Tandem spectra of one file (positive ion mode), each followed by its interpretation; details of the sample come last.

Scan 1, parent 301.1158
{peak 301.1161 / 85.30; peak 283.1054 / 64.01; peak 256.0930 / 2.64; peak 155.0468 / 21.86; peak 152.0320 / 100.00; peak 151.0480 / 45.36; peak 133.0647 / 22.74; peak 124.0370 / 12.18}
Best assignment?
Ion C14H18N2NaO4+, likely [M+Na]+ of C14H18N2O4; structure open. Class: Carboxylic acids and derivatives. Retention time: 1.4 min.
Fragment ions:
  124.0370 = C4H7NNaO2+
  133.0647 = C9H9O+
  151.0480 = C5H8N2NaO2+
  152.0320 = C5H7NNaO3+
  155.0468 = C9H8NaO+
  283.1054 = C14H16N2NaO3+ loss of H2O
  301.1161 = precursor
Candidates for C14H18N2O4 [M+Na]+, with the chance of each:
  NC(=O)CCC(NCC=Cc1ccc(O)cc1)C(=O)O (in silico), p=0.09
  NC(CCC(=O)NC1c2ccccc2CC1O)C(=O)O (in silico), p=0.04
  none of these, p=0.87

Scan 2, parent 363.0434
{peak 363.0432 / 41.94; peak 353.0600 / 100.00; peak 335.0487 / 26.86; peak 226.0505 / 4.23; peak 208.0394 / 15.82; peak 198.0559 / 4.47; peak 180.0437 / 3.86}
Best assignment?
Unknown. Retention time: 2.0 min.

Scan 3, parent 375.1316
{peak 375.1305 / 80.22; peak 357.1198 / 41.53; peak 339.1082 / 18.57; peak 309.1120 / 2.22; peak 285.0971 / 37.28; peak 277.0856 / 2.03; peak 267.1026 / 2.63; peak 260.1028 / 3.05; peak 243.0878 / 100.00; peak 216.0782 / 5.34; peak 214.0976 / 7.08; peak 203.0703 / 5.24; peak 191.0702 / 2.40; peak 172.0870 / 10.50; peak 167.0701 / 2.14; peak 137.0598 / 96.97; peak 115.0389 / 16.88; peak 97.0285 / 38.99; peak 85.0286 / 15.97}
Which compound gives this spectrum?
Ion C17H19N4O6+, likely [M+H]+ of C17H18N4O6; structure open. Retention time: 2.1 min.
Fragment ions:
  85.0286 = C4H5O2+
  97.0285 = C5H5O2+
  115.0389 = C5H7O3+
  137.0598 = C8H9O2+
  172.0870 = C10H10N3+
  203.0703 = C12H11O3+
  214.0976 = C12H12N3O+
  243.0878 = C12H11N4O2+
  285.0971 = C11H15N3O6+•
  339.1082 = C17H15N4O4+ loss of 2 H2O
  357.1198 = C17H17N4O5+ loss of H2O
  375.1305 = precursor
Candidates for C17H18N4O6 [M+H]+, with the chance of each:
  Cc1cc2nc3c(=O)[nH]c(=O)nc-3n(CC(O)C(O)C(=O)CO)c2cc1C, p=0.30
  Cc1cc2nc3c(=O)[nH]c(=O)nc-3n(CC3OC(O)C(O)C3O)c2cc1C, p=0.12
  none of these, p=0.58

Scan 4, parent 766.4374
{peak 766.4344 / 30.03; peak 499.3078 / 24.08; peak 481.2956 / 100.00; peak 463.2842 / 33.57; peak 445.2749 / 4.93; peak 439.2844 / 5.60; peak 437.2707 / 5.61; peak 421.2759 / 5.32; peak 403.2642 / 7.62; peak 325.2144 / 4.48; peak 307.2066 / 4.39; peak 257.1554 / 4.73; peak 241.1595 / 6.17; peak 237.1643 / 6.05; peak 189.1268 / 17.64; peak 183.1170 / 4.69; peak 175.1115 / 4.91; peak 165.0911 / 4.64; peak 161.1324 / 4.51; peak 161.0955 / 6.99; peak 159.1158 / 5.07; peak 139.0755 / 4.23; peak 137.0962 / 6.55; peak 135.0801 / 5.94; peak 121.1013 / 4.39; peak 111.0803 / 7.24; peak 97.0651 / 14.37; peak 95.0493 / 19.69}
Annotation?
Ion C40H64NO13+, likely [M+NH4]+ of C40H60O13; structure open. Class: Steroids and steroid derivatives. Retention time: 3.7 min.
Fragment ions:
  95.0493 = C6H7O+
  97.0651 = C6H9O+
  111.0803 = C7H11O+
  121.1013 = C9H13+
  135.0801 = C9H11O+
  137.0962 = C9H13O+
  139.0755 = C8H11O2+
  161.0955 = C11H13O+
  161.1324 = C12H17+
  165.0911 = C10H13O2+
  175.1115 = C12H15O+
  183.1170 = C14H15+
  189.1268 = C13H17O+
  237.1643 = C18H21+
  241.1595 = C17H21O+
  307.2066 = C22H27O+
  403.2642 = C28H35O2+
  421.2759 = C28H37O3+
  437.2707 = C28H37O4+
  439.2844 = C28H39O4+
  481.2956 = C30H41O5+
  499.3078 = C30H43O6+
  766.4344 = precursor

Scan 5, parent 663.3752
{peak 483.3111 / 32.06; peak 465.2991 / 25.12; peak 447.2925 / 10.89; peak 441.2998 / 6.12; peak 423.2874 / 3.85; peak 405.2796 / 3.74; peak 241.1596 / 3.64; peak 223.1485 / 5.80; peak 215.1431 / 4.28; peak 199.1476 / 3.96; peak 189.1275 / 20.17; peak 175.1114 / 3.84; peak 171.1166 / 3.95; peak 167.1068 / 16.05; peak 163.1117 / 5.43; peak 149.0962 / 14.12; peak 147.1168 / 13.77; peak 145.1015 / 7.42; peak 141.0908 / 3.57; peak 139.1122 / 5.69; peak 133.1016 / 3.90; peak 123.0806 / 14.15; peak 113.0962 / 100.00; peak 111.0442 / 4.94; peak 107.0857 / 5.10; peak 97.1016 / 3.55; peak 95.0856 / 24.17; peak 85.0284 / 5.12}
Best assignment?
Ion formula C36H55O11+; adduct and structure open. Retention time: 3.8 min.
Fragment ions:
  85.0284 = C4H5O2+
  95.0856 = C7H11+
  107.0857 = C8H11+
  111.0442 = C6H7O2+
  113.0962 = C7H13O+
  123.0806 = C8H11O+
  139.1122 = C9H15O+
  145.1015 = C11H13+
  147.1168 = C11H15+
  149.0962 = C10H13O+
  163.1117 = C11H15O+
  167.1068 = C10H15O2+
  189.1275 = C13H17O+
  215.1431 = C15H19O+
  223.1485 = C17H19+
  441.2998 = C28H41O4+
  465.2991 = C30H41O4+
  483.3111 = C30H43O5+

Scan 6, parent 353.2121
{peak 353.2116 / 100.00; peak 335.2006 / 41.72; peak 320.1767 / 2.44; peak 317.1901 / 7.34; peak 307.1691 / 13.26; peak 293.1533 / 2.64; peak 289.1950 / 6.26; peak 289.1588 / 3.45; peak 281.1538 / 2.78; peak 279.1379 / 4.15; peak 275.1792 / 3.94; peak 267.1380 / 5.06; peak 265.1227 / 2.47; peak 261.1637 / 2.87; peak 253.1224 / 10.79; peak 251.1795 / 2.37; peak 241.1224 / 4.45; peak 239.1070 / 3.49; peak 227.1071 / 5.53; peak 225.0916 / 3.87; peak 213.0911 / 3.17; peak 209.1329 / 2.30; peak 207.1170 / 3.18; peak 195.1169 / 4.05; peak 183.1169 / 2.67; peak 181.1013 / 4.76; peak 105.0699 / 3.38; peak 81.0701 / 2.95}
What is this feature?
Ion formula C23H29O3+; adduct and structure open. Retention time: 4.7 min.
Fragment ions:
  81.0701 = C6H9+
  105.0699 = C8H9+
  181.1013 = C14H13+
  183.1169 = C14H15+
  195.1169 = C15H15+
  207.1170 = C16H15+
  209.1329 = C16H17+
  213.0911 = C14H13O2+
  225.0916 = C15H13O2+
  227.1071 = C15H15O2+
  239.1070 = C16H15O2+
  241.1224 = C16H17O2+
  251.1795 = C19H23+
  253.1224 = C17H17O2+
  261.1637 = C20H21+ loss of C3H8O3
  265.1227 = C18H17O2+ loss of C5H12O
  267.1380 = C18H19O2+ loss of C5H10O
  275.1792 = C21H23+ loss of C2H6O3
  279.1379 = C19H19O2+ loss of C4H10O
  281.1538 = C19H21O2+ loss of C4H8O
  289.1588 = C21H21O+ loss of C2H8O2
  289.1950 = C22H25+ loss of CH2O2 + H2O
  293.1533 = C20H21O2+ loss of C3H8O
  307.1691 = C21H23O2+ loss of C2H6O
  317.1901 = C23H25O+ loss of 2 H2O
  335.2006 = C23H27O2+ loss of H2O
  353.2116 = precursor

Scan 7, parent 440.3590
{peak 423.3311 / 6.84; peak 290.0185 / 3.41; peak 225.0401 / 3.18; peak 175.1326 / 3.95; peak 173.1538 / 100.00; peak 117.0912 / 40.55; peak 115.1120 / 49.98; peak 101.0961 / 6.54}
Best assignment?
Ion C22H50NO7+, likely [M+NH4]+ of C22H46O7; structure open. Retention time: 5.0 min.
Fragment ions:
  101.0961 = C6H13O+
  115.1120 = C7H15O+
  117.0912 = C6H13O2+
  173.1538 = C10H21O2+
  423.3311 = C22H47O7+ loss of NH3
Candidates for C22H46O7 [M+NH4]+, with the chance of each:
  CCCCOCC(C)OCC(C)OCC(C)OCC(C)OCC(C)OCC(C)O, p=0.42
  CCCCOC(C)COC(C)COC(C)COC(C)COC(C)COC(C)CO, p=0.18
  CC(C)COC(C)COC(C)COC(C)COC(C)COC(C)COC(C)CO, p=0.09
  none of these, p=0.31

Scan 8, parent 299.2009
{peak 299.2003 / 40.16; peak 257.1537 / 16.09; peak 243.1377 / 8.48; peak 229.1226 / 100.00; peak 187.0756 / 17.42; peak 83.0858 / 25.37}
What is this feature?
Ion formula C20H27O2+; adduct and structure open. Retention time: 5.0 min.
Fragment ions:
  83.0858 = C6H11+
  187.0756 = C12H11O2+
  229.1226 = C15H17O2+ loss of C5H10
  243.1377 = C16H19O2+ loss of C4H8
  257.1537 = C17H21O2+ loss of C3H6
  299.2003 = precursor

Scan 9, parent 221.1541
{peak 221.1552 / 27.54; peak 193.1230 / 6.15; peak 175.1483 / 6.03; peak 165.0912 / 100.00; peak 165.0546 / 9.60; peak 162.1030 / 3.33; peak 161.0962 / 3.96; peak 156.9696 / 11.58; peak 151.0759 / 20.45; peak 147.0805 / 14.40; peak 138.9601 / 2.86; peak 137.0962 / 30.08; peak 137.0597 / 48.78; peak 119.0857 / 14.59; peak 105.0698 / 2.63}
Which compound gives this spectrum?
Ion formula C14H21O2+; adduct and structure open. Retention time: 5.1 min.
Fragment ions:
  119.0857 = C9H11+
  137.0597 = C8H9O2+ loss of C6H12
  137.0962 = C9H13O+ loss of C5H8O
  147.0805 = C10H11O+ loss of C4H10O
  151.0759 = C9H11O2+ loss of C5H10
  165.0912 = C10H13O2+ loss of C4H8
  175.1483 = C13H19+ loss of CH2O2
  193.1230 = C12H17O2+ loss of C2H4
  221.1552 = precursor

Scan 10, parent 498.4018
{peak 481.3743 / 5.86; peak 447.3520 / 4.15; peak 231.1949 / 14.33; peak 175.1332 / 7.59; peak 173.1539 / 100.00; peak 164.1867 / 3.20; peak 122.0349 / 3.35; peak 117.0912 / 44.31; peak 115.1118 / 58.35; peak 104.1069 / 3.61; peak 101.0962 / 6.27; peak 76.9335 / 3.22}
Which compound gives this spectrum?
Ion C25H56NO8+, likely [M+NH4]+ of C25H52O8; structure open. Retention time: 5.2 min.
Fragment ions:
  101.0962 = C6H13O+
  115.1118 = C7H15O+
  117.0912 = C6H13O2+
  173.1539 = C10H21O2+
  175.1332 = C9H19O3+
  231.1949 = C13H27O3+
  481.3743 = C25H53O8+ loss of NH3
Candidates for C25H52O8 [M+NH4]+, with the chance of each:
  CCCCOCC(C)OCC(C)OCC(C)OCC(C)OCC(C)OCC(C)OCC(C)O, p=0.30
  CC(C)COC(C)COC(C)COC(C)COC(C)COC(C)COC(C)COC(C)CO, p=0.08
  CCC(C)OCC(C)OCC(C)OCC(C)OCC(C)OCC(C)OCC(C)OCC(C)O, p=0.06
  CCCCOC(C)COC(C)COC(C)COC(C)COC(C)COC(C)COC(C)CO, p=0.06
  none of these, p=0.50

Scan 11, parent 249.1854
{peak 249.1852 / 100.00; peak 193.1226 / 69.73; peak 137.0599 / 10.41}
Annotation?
Ion C16H25O2+, likely [M+H]+ of C16H24O2; structure open. Retention time: 5.2 min.
Fragment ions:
  137.0599 = C8H9O2+
  193.1226 = C12H17O2+ loss of C4H8
  249.1852 = precursor
Candidates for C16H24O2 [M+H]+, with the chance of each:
  3',5'-Bis(tert-butyl)-4'-hydroxyacetophenone, CC(=O)c1cc(C(C)(C)C)c(O)c(C(C)(C)C)c1, p=0.31
  none of these, p=0.69

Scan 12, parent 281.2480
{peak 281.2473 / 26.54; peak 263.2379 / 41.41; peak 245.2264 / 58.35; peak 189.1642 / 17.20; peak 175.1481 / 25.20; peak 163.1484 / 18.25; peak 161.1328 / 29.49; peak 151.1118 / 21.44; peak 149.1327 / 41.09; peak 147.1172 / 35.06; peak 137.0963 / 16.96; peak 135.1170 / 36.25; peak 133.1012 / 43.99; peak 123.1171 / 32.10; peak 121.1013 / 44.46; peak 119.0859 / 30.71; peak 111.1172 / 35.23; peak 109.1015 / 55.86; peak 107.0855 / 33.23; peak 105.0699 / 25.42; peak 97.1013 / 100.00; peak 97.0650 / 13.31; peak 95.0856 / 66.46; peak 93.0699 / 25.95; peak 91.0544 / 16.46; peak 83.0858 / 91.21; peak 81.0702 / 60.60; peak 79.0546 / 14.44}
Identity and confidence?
Ion formula C18H33O2+; adduct and structure open. Retention time: 5.2 min.
Fragment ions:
  79.0546 = C6H7+
  81.0702 = C6H9+
  83.0858 = C6H11+
  91.0544 = C7H7+
  93.0699 = C7H9+
  95.0856 = C7H11+
  97.0650 = C6H9O+
  97.1013 = C7H13+
  105.0699 = C8H9+
  107.0855 = C8H11+
  109.1015 = C8H13+
  111.1172 = C8H15+
  119.0859 = C9H11+
  121.1013 = C9H13+
  123.1171 = C9H15+
  133.1012 = C10H13+
  135.1170 = C10H15+
  137.0963 = C9H13O+
  147.1172 = C11H15+
  149.1327 = C11H17+
  151.1118 = C10H15O+
  163.1484 = C12H19+
  245.2264 = C18H29+ loss of 2 H2O
  263.2379 = C18H31O+ loss of H2O
  281.2473 = precursor

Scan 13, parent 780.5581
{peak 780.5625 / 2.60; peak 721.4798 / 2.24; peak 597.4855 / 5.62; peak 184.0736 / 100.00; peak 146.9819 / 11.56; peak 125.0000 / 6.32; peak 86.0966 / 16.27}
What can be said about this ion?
Ion C44H79NO8P+, likely [M+H]+ of C44H78NO8P; structure open. Retention time: 5.3 min.
Fragment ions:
  86.0966 = C5H12N+
  125.0000 = C2H6O4P+
  184.0736 = C5H15NO4P+
  780.5625 = precursor

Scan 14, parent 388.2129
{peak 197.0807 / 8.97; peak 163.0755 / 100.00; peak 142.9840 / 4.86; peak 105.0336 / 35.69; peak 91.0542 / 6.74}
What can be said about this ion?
Ion formula C22H30NO5+; adduct and structure open. Retention time: 5.3 min.
Fragment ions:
  91.0542 = C7H7+
  105.0336 = C7H5O+
  163.0755 = C10H11O2+
  197.0807 = C10H13O4+

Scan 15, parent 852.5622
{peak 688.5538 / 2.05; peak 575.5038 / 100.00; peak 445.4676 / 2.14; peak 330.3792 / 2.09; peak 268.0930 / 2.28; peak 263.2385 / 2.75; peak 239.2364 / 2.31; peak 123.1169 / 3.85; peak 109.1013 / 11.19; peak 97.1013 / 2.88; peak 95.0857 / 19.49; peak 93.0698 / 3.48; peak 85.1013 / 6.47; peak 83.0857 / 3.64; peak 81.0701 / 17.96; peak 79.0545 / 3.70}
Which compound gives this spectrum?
Level 3: PI 34:2 | C43H79O13P | [M+NH4]+. Only the total of carbons and double bonds is known. Retention time: 5.3 min.
Fragment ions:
  81.0701 = C6H9+
  85.1013 = C6H13+
  95.0857 = C7H11+
  109.1013 = C8H13+
  575.5038 = C37H67O4+

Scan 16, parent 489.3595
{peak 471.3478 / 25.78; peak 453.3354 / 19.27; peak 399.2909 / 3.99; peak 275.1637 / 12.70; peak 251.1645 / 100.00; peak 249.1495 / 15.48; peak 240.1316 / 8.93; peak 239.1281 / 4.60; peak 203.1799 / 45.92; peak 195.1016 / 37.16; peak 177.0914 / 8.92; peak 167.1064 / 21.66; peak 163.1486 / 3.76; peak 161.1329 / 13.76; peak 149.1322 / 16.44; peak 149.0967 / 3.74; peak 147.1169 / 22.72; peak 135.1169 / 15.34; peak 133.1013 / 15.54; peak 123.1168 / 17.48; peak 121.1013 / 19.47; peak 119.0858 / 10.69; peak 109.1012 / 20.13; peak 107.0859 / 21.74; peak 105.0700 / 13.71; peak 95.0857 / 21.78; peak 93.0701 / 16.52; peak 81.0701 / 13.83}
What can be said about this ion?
Ion formula C30H49O5+; adduct and structure open. Retention time: 5.3 min.
Fragment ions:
  81.0701 = C6H9+
  93.0701 = C7H9+
  95.0857 = C7H11+
  105.0700 = C8H9+
  107.0859 = C8H11+
  109.1012 = C8H13+
  119.0858 = C9H11+
  121.1013 = C9H13+
  123.1168 = C9H15+
  133.1013 = C10H13+
  135.1169 = C10H15+
  147.1169 = C11H15+
  149.1322 = C11H17+
  161.1329 = C12H17+
  167.1064 = C10H15O2+
  177.0914 = C11H13O2+
  195.1016 = C11H15O3+
  203.1799 = C15H23+
  239.1281 = C13H19O4+
  249.1495 = C15H21O3+
  251.1645 = C15H23O3+
  275.1637 = C17H23O3+
  453.3354 = C30H45O3+ loss of 2 H2O
  471.3478 = C30H47O4+ loss of H2O

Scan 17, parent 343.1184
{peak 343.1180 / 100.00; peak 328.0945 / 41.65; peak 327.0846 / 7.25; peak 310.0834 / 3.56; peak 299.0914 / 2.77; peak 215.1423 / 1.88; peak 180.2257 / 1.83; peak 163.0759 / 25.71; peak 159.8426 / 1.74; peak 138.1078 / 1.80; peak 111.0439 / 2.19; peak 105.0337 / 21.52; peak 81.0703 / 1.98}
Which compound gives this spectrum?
Ion C19H19O6+, likely [M+H]+ of C19H18O6; structure open. Retention time: 5.4 min.
Fragment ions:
  81.0703 = C6H9+
  105.0337 = C7H5O+
  111.0439 = C6H7O2+
  163.0759 = C10H11O2+
  299.0914 = C17H15O5+ loss of C2H4O
  328.0945 = C18H16O6+•
  343.1180 = precursor

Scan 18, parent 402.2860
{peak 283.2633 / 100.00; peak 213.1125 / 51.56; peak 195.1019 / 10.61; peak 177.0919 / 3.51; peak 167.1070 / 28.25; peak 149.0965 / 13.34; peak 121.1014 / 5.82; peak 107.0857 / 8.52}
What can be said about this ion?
Best ion formula, uncertain: C21H40NO6+. Retention time: 5.4 min.
Fragment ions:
  107.0857 = C8H11+
  121.1014 = C9H13+
  149.0965 = C10H13O+
  167.1070 = C10H15O2+
  195.1019 = C11H15O3+
  213.1125 = C11H17O4+
  283.2633 = C18H35O2+

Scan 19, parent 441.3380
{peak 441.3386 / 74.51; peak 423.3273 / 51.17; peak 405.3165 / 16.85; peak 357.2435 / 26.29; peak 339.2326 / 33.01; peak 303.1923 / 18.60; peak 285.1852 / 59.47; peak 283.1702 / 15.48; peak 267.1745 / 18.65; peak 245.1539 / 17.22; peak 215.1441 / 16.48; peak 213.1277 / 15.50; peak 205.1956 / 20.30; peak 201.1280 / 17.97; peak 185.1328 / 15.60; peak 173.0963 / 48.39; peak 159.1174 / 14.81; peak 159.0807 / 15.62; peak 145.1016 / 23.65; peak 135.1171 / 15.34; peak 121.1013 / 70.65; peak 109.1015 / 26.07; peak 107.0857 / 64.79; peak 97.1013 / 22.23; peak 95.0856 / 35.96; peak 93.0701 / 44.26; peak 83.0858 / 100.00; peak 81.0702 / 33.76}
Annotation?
Ion formula C29H45O3+; adduct and structure open. Retention time: 5.4 min.
Fragment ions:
  81.0702 = C6H9+
  83.0858 = C6H11+
  93.0701 = C7H9+
  95.0856 = C7H11+
  97.1013 = C7H13+
  107.0857 = C8H11+
  109.1015 = C8H13+
  121.1013 = C9H13+
  135.1171 = C10H15+
  145.1016 = C11H13+
  159.0807 = C11H11O+
  159.1174 = C12H15+
  173.0963 = C12H13O+
  185.1328 = C14H17+
  201.1280 = C14H17O+
  205.1956 = C15H25+
  213.1277 = C15H17O+
  215.1441 = C15H19O+
  245.1539 = C16H21O2+
  267.1745 = C19H23O+
  283.1702 = C19H23O2+
  285.1852 = C19H25O2+
  339.2326 = C23H31O2+
  357.2435 = C23H33O3+ loss of C6H12
  405.3165 = C29H41O+ loss of 2 H2O
  423.3273 = C29H43O2+ loss of H2O
  441.3386 = precursor

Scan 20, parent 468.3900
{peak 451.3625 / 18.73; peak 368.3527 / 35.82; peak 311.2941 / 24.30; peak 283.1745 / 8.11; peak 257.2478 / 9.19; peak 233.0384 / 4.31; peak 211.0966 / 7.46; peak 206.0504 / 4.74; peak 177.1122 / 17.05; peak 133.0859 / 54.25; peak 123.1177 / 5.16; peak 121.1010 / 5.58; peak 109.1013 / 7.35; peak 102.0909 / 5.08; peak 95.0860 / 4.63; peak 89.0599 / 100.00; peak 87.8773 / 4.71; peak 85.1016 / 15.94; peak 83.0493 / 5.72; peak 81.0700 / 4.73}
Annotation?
Ion formula C24H54NO7+; adduct and structure open. Class: Organooxygen compounds. Retention time: 5.5 min.
Fragment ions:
  81.0700 = C6H9+
  83.0493 = C5H7O+
  85.1016 = C6H13+
  95.0860 = C7H11+
  109.1013 = C8H13+
  121.1010 = C9H13+
  123.1177 = C9H15+
  257.2478 = C16H33O2+
  283.1745 = C12H27O7+
  368.3527 = C23H46NO2+
  451.3625 = C24H51O7+ loss of NH3

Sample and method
Organism: Cucumis melo
Acquired on: Q Exactive
Treatment: Bacillus FZB42
Material: root
Title: bacterized plants
Accession: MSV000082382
